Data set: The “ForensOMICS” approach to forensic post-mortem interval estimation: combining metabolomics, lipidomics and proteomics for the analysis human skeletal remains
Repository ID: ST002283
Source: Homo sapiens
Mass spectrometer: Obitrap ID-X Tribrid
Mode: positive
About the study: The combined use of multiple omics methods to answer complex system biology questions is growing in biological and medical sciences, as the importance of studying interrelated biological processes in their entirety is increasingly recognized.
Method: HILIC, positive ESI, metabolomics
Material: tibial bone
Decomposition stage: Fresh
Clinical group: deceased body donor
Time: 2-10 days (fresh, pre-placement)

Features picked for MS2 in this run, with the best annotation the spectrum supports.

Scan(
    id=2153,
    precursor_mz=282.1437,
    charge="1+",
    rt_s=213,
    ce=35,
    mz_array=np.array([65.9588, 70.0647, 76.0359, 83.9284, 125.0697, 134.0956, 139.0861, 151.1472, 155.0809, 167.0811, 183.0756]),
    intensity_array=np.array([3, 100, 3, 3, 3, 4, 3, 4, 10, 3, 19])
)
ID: Tentative composition C13H20N3O4+. (p = 0.78)

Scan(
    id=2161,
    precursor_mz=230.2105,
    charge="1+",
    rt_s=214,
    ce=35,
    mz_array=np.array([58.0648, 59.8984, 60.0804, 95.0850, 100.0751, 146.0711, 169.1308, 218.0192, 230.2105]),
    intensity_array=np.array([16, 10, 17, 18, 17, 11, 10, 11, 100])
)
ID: Assigned ions: 100.0751 C5H10NO+, 95.0850 C7H11+, 60.0804 C3H10N+, 58.0648 C3H8N+. Ion formula C13H28NO2+; adduct and structure open. (p = 0.94)

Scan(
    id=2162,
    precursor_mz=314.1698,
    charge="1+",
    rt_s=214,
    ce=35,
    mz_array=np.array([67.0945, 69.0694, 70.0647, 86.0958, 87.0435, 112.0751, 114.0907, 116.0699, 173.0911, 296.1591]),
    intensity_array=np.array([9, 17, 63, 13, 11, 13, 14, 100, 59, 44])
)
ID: Fragment formulas: 296.1591 C14H22N3O4+, 173.0911 C7H13N2O3+, 116.0699 C5H10NO2+, 114.0907 C6H12NO+, 70.0647 C4H8N+, 69.0694 C5H9+. C14H24N3O5+; most likely C14H23N3O5 as [M+H]+. No structure assigned. Likely class: Polypeptides. (p = 0.99).
Ranked candidates for C14H23N3O5 [M+H]+: 9% CC(C)CC(NC=O)C(=O)NCC(=O)N1CCCC1C(=O)O (in silico); 5% CCC(C)C(NC=O)C(=O)NCC(=O)N1CCCC1C(=O)O (in silico); 86% not listed

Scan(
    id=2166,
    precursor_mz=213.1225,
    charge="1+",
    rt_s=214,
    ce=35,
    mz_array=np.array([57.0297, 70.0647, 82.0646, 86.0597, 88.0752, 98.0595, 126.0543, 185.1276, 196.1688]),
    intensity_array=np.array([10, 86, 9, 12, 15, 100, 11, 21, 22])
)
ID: Assigned ions: 185.1276 C9H17N2O2+, 126.0543 C6H8NO2+, 98.0595 C5H8NO+, 88.0752 C4H10NO+, 86.0597 C4H8NO+, 70.0647 C4H8N+. C10H17N2O3+; most likely C10H16N2O3 as [M+H]+. No structure assigned. Likely class: Carboxylic acids and derivatives. (p = 0.96).
Ranked candidates for C10H16N2O3 [M+H]+: 31% 2-(morpholine-4-carbonyl)pyrrolidine-1-carbaldehyde, O=CN1CCCC1C(=O)N1CCOCC1; 69% not listed

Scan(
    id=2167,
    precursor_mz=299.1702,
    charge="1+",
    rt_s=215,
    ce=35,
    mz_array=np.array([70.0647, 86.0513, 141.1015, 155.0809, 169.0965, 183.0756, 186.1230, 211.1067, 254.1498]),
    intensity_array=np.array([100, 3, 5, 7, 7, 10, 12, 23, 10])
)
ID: Assigned ions: 211.1067 C10H15N2O3+, 186.1230 C8H16N3O2+, 183.0756 C8H11N2O3+, 70.0647 C4H8N+. C13H23N4O4+; most likely C13H22N4O4 as [M+H]+. No structure assigned. (p = 0.99).
Ranked candidates for C13H22N4O4 [M+H]+: 30% CC(=O)NC(C)C(=O)N1CCCC1C(=O)NC(C)C(N)=O; 6% CC(=O)NC(C)C(=O)NC(C)C(=O)N1CCCC1C(N)=O (in silico); 64% not listed

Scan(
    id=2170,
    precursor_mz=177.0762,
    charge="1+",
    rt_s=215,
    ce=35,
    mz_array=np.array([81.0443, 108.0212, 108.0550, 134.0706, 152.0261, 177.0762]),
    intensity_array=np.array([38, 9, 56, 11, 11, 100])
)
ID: Assigned ions: 134.0706 C7H8N3+, 108.0550 C5H6N3+, 81.0443 C4H5N2+. Ion formula C8H9N4O+; adduct and structure open. (p = 0.99)

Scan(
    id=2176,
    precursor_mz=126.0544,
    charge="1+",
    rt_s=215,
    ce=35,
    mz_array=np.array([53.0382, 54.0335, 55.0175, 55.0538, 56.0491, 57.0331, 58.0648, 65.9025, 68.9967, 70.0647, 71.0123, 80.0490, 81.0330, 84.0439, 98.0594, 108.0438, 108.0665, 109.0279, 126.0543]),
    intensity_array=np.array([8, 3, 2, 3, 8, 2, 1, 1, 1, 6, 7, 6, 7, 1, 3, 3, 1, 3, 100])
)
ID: Fragments: 81.0330 C5H5O+, 71.0123 C3H3O2+, 56.0491 C3H6N+, 53.0382 C4H5+. Ion formula C6H8NO2+; adduct and structure open. May be an in-source fragment. (p = 1.00)

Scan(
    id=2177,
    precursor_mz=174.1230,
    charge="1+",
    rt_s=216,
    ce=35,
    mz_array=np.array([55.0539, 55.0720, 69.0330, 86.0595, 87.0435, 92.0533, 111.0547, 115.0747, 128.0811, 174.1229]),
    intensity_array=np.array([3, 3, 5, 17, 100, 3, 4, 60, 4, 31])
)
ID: Peaks explained: 115.0747 C6H11O2+, 87.0435 C4H7O2+. C7H16N3O2+; most likely C7H15N3O2 as [M+H]+. No structure assigned. Likely class: Carboxylic acids and derivatives. (p = 0.98).
Ranked candidates for C7H15N3O2 [M+H]+: 17% ethyl 4-(diaminomethylideneamino)butanoate, CCOC(=O)CCCNC(=N)N (in silico); 83% not listed

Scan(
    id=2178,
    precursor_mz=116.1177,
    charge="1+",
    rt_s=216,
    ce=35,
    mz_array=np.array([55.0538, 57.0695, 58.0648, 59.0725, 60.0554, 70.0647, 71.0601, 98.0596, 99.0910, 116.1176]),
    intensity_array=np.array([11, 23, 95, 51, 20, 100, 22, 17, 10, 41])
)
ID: Fragments: 70.0647 C4H8N+, 58.0648 C3H8N+. Ion formula C5H14N3+; adduct and structure open. (p = 0.99)

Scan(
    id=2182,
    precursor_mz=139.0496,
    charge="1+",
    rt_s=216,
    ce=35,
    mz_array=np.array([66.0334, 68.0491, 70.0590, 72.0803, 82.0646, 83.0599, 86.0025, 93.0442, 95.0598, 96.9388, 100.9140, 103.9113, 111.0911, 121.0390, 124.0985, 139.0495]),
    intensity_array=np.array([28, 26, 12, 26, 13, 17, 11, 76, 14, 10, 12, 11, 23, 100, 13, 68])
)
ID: Peaks explained: 121.0390 C6H5N2O+, 93.0442 C5H5N2+, 68.0491 C4H6N+, 66.0334 C4H4N+. C6H7N2O2+; most likely C6H6N2O2 as [M+H]+. No structure assigned. (p = 0.90).
Ranked candidates for C6H6N2O2 [M+H]+: 39% Urocanic acid, O=C(O)C=Cc1cnc[nH]1; 5% 2-aminonicotinic acid, Nc1ncccc1C(=O)O; 4% 4-aminonicotinic acid, Nc1ccncc1C(=O)O; 4% 5-methylpyrazine-2-carboxylic acid, Cc1cnc(C(=O)O)cn1; 48% not listed

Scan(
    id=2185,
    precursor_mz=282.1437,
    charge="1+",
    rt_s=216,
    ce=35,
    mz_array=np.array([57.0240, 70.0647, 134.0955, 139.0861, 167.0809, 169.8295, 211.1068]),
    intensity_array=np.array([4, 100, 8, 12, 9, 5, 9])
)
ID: Tentative composition C13H20N3O4+. (p = 0.76)

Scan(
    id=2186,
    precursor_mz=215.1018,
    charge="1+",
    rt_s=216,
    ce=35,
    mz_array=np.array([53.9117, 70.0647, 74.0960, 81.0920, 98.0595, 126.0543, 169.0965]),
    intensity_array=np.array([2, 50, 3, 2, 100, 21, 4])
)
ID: C9H15N2O4+; most likely C9H14N2O4 as [M+H]+. No structure assigned. (p = 0.98).
Ranked candidates for C9H14N2O4 [M+H]+: 19% CC(NC(=O)C1CCCN1C=O)C(=O)O (in silico); 81% not listed

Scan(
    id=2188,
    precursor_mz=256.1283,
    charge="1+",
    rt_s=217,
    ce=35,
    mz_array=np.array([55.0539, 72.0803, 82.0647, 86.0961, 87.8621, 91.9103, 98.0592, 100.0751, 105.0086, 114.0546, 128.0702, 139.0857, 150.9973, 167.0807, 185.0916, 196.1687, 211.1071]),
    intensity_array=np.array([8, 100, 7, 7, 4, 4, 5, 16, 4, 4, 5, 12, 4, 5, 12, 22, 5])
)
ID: Fragment formulas: 185.0916 C8H13N2O3+, 139.0857 C7H11N2O+, 100.0751 C5H10NO+, 82.0647 C5H8N+, 72.0803 C4H10N+, 55.0539 C4H7+. Ion formula C11H18N3O4+; adduct and structure open. Likely class: Carboxylic acids and derivatives. (p = 0.99)

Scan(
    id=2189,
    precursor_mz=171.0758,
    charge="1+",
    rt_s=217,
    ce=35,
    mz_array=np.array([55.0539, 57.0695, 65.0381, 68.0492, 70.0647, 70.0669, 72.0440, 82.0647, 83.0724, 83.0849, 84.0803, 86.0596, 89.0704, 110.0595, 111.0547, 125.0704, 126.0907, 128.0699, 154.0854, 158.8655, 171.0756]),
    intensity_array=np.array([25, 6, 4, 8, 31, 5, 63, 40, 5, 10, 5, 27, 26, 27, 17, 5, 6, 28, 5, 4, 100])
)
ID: Assigned ions: 128.0699 C6H10NO2+, 110.0595 C6H8NO+, 86.0596 C4H8NO+, 82.0647 C5H8N+, 72.0440 C3H6NO+, 70.0647 C4H8N+. C7H11N2O3+; most likely C7H10N2O3 as [M+H]+. No structure assigned. (p = 0.87).
Ranked candidates for C7H10N2O3 [M+H]+: 49% CC1=C(C(=O)O)C(C)NC(=O)N1; 4% 5-cyclopropyl-2-oxoimidazolidine-4-carboxylic acid, O=C1NC(C(=O)O)C(C2CC2)N1; 47% not listed

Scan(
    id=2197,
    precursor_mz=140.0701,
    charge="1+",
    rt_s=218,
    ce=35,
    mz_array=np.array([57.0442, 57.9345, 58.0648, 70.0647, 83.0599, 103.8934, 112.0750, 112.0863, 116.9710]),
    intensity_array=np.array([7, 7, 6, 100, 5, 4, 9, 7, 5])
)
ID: Main product ions: 112.0750 C6H10NO+, 70.0647 C4H8N+, 58.0648 C3H8N+. Ion formula C7H10NO2+; adduct and structure open. (p = 1.00).
Ranked candidates: 30% N-acetylproline, CC(=O)N1CCCC1C(=O)O as [M+H-H2O]+; 5% 2-methyl-4-propylidene-1,3-oxazol-5-one, CCC=C1N=C(C)OC1=O as [M+H]+; 65% not listed

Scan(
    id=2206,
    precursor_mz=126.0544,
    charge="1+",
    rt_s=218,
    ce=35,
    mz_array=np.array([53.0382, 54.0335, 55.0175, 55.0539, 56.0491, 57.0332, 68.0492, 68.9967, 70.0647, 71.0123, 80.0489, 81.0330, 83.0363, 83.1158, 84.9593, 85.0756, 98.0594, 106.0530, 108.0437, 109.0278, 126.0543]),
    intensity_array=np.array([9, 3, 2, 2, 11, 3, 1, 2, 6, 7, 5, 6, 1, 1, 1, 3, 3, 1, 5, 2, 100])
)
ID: Fragment formulas: 56.0491 C3H6N+, 53.0382 C4H5+. Ion formula C6H8NO2+; adduct and structure open. May be an in-source fragment. (p = 1.00)

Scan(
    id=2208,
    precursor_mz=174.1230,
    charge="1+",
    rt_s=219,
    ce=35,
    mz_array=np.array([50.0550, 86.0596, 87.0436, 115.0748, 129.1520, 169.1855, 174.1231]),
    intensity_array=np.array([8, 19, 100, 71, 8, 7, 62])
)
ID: Fragments: 115.0748 C6H11O2+, 87.0436 C4H7O2+, 86.0596 C4H8NO+. C7H16N3O2+; most likely C7H15N3O2 as [M+H]+. No structure assigned. Likely class: Carboxylic acids and derivatives. (p = 0.97).
Ranked candidates for C7H15N3O2 [M+H]+: 17% ethyl 4-(diaminomethylideneamino)butanoate, CCOC(=O)CCCNC(=N)N (in silico); 83% not listed

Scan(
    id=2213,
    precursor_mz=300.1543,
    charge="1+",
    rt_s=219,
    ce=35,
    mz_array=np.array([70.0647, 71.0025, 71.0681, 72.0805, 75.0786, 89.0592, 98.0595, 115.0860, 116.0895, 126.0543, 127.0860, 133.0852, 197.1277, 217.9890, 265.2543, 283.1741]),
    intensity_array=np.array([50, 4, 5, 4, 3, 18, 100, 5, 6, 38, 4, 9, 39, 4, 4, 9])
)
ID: Main product ions: 197.1277 C10H17N2O2+, 126.0543 C6H8NO2+, 98.0595 C5H8NO+, 70.0647 C4H8N+. C13H22N3O5+; most likely C13H21N3O5 as [M+H]+. No structure assigned. Likely class: Carboxylic acids and derivatives. (p = 0.93).
Ranked candidates for C13H21N3O5 [M+H]+: 14% CC(C)C(NC(=O)C1CCCN1C=O)C(=O)NCC(=O)O (in silico); 7% CC(C)C(NC(=O)CNC(=O)C1CCCN1C=O)C(=O)O (in silico); 79% not listed

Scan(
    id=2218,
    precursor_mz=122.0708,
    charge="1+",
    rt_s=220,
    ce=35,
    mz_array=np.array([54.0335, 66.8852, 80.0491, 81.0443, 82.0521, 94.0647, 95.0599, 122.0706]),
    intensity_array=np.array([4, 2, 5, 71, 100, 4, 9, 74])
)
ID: Main product ions: 95.0599 C5H7N2+, 81.0443 C4H5N2+. Ion formula C6H8N3+; adduct and structure open. (p = 1.00)

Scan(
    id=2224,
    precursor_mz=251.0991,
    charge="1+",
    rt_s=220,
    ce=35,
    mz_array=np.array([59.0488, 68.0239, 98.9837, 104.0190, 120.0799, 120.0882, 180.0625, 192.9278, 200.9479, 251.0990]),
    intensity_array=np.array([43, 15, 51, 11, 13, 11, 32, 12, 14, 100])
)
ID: C10H16N2NaO4+; most likely C10H16N2O4 as [M+Na]+. No structure assigned. This ion alone may not settle the call. (p = 0.93)

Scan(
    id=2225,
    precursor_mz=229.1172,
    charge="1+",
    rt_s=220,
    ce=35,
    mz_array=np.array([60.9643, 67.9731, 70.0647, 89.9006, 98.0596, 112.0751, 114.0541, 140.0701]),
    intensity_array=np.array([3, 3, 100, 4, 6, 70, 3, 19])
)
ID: Peaks explained: 140.0701 C7H10NO2+, 112.0751 C6H10NO+, 98.0596 C5H8NO+, 70.0647 C4H8N+. C10H17N2O4+; most likely C10H16N2O4 as [M+H]+. No structure assigned. Likely class: Carboxylic acids and derivatives. (p = 1.00).
Ranked candidates for C10H16N2O4 [M+H]+: 11% CC(=O)N1CCCC1C(=O)NC(C)C(=O)O (in silico); 89% not listed

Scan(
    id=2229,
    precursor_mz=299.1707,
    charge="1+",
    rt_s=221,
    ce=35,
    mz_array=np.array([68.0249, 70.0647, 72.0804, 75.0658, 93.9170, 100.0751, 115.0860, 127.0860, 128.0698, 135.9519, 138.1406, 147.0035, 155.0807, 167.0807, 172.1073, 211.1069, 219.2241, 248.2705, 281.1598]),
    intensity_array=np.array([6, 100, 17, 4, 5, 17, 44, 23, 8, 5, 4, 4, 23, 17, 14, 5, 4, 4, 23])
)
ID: Main product ions: 281.1598 C13H21N4O3+, 155.0807 C7H11N2O2+, 115.0860 C5H11N2O+, 70.0647 C4H8N+. C13H23N4O4+; most likely C13H22N4O4 as [M+H]+. No structure assigned. (p = 0.96).
Ranked candidates for C13H22N4O4 [M+H]+: 13% CC(C)C(NC=O)C(=O)NCC(=O)N1CCCC1C(N)=O (in silico); 87% not listed
